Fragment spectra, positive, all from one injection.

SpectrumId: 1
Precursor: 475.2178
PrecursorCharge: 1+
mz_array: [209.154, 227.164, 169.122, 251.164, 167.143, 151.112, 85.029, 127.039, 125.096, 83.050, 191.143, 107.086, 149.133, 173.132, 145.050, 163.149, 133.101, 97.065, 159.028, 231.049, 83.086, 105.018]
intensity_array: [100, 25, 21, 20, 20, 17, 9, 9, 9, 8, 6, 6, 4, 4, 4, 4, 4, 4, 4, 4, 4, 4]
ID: Likely formula C22H34O11 ([M+H]+, ion C22H35O11+). Estimated probability 0.87. Retention 4.6 min.

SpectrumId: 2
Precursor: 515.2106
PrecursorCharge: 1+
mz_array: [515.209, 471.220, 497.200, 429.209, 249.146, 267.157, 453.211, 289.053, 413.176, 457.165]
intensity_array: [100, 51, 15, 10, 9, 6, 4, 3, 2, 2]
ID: Likely formula C22H36O12 ([M+Na]+, ion C22H36NaO12+). Estimated probability 0.96. Retention 4.6 min.

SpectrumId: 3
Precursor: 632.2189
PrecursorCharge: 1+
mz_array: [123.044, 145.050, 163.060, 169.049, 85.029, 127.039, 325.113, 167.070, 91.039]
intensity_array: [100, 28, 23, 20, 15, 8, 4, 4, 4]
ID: Likely formula C27H34O16 ([M+NH4]+, ion C27H38NO16+). Estimated probability 0.99. Retention 4.7 min.

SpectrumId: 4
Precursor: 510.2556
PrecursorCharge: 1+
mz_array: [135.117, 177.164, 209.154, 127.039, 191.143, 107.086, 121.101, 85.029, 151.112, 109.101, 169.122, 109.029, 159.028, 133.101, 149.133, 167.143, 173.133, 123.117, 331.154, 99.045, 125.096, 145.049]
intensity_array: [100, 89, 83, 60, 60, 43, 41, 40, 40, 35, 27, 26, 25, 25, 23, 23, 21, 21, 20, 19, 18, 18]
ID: Likely formula C22H36O12 ([M+NH4]+, ion C22H40NO12+). Estimated probability 0.94. Retention 4.6 min.

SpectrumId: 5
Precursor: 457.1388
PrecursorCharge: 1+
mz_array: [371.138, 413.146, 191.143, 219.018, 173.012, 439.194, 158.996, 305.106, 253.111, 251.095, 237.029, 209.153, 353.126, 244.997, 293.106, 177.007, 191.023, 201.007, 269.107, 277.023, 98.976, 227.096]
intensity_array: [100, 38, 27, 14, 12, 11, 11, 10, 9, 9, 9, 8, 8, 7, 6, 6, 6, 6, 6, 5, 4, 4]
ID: Unknown. Retention 4.5 min.

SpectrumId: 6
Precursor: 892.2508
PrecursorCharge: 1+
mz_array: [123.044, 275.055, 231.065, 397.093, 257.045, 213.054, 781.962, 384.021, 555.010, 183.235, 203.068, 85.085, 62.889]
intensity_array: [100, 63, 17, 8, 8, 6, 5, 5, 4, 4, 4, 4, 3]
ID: No annotation. Retention 4.7 min.

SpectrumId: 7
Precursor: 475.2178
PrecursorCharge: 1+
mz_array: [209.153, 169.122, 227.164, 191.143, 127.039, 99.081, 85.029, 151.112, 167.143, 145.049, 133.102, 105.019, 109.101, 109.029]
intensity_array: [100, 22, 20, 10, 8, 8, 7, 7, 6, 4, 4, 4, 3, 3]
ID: Composition C22H35O11+; not identified further. Estimated probability 0.99. Retention 4.6 min.

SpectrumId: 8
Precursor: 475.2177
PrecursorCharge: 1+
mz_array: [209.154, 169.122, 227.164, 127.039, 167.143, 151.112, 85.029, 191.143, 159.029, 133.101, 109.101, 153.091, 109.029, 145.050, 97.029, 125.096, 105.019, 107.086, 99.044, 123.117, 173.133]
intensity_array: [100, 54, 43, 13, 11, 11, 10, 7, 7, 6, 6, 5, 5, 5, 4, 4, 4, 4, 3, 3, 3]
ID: Composition C22H35O11+; not identified further. Estimated probability 0.93. Retention 4.5 min.

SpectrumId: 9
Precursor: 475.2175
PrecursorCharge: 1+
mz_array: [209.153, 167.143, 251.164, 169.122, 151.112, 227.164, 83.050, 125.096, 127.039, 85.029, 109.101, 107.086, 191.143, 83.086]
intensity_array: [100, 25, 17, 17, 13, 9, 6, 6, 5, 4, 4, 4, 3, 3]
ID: Composition C22H35O11+; not identified further. Estimated probability 0.93. Retention 4.6 min.

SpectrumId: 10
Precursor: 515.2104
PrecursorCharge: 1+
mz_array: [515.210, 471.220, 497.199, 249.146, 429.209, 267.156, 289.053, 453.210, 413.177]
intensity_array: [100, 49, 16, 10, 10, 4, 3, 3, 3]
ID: Likely formula C22H36O12 ([M+Na]+, ion C22H36NaO12+). Estimated probability 0.89. Retention 4.5 min.

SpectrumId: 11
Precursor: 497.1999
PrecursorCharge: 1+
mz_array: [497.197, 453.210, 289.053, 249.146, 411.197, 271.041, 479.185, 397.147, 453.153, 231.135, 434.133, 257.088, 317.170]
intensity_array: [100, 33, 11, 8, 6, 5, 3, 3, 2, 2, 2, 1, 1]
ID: Likely formula C22H34O11 ([M+Na]+, ion C22H34NaO11+). Estimated probability 0.93. Retention 4.5 min.

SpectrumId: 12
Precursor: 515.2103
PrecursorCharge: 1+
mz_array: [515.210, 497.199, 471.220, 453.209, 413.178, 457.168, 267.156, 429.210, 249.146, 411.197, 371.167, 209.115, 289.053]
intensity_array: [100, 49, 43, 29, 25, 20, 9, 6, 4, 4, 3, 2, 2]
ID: Likely formula C22H36O12 ([M+Na]+, ion C22H36NaO12+). Estimated probability 0.90. Retention 4.6 min.

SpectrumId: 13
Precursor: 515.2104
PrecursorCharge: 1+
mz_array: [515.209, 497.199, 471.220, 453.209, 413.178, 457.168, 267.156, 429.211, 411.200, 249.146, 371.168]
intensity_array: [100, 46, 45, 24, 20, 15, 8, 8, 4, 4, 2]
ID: Likely formula C22H36O12 ([M+Na]+, ion C22H36NaO12+). Estimated probability 0.91. Retention 4.6 min.

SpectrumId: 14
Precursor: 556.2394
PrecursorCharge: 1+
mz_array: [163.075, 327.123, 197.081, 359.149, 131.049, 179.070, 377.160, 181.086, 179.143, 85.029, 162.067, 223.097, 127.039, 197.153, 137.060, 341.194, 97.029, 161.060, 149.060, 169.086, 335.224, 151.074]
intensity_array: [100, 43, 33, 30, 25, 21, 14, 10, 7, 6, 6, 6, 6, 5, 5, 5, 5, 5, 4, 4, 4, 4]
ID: Likely formula C26H34O12 ([M+NH4]+, ion C26H38NO12+). Class: Lignan glycosides. Estimated probability 0.98. Retention 4.7 min.

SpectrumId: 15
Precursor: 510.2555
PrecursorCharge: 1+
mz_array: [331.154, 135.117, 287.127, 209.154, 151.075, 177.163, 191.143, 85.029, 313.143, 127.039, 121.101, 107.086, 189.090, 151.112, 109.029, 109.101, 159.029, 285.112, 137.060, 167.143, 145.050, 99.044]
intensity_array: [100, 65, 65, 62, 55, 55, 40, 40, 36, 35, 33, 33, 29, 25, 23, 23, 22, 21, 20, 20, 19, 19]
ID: Likely formula C22H36O12 ([M+NH4]+, ion C22H40NO12+). Estimated probability 0.93. Retention 4.7 min.

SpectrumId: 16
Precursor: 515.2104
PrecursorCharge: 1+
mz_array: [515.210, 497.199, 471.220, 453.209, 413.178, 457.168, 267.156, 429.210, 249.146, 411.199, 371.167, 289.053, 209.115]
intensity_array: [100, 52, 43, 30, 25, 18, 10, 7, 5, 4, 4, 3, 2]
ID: Likely formula C22H36O12 ([M+Na]+, ion C22H36NaO12+). Estimated probability 0.90. Retention 4.6 min.

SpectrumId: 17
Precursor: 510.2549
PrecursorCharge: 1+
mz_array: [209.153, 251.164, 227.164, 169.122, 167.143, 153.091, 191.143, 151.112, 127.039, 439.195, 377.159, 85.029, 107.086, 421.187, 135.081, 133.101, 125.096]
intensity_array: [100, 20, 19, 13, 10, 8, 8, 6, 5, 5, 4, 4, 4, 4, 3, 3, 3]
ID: Likely formula C22H36O12 ([M+NH4]+, ion C22H40NO12+). Estimated probability 0.95. Retention 4.6 min.

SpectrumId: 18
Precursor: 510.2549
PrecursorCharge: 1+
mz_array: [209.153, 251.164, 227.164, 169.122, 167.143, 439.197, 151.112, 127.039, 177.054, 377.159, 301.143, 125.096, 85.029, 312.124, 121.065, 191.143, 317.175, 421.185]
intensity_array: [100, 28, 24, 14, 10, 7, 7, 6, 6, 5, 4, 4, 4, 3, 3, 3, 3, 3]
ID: Likely formula C22H36O12 ([M+NH4]+, ion C22H40NO12+). Estimated probability 0.95. Retention 4.6 min.

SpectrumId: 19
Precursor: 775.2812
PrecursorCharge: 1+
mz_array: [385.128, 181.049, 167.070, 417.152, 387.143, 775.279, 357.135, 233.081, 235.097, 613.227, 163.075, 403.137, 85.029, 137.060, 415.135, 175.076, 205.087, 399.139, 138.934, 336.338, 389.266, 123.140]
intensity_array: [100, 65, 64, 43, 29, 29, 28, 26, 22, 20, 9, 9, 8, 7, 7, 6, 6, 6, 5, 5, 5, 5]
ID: Composition C38H47O17+; not identified further. Class: Lignan glycosides. Estimated probability 0.97. Retention 4.6 min.

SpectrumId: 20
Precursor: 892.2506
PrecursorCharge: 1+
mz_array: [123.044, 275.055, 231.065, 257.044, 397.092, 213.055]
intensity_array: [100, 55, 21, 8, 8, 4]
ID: Unknown. Retention 4.7 min.

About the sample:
Species: Origanum
Instrument: Orbitrap Fusion
Study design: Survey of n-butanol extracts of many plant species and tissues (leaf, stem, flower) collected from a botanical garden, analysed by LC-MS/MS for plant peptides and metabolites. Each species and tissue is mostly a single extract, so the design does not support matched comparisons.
Material: leaf
Setting: botanical garden, adult live plants
Data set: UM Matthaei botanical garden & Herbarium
Keywords: Plant peptides
Accession: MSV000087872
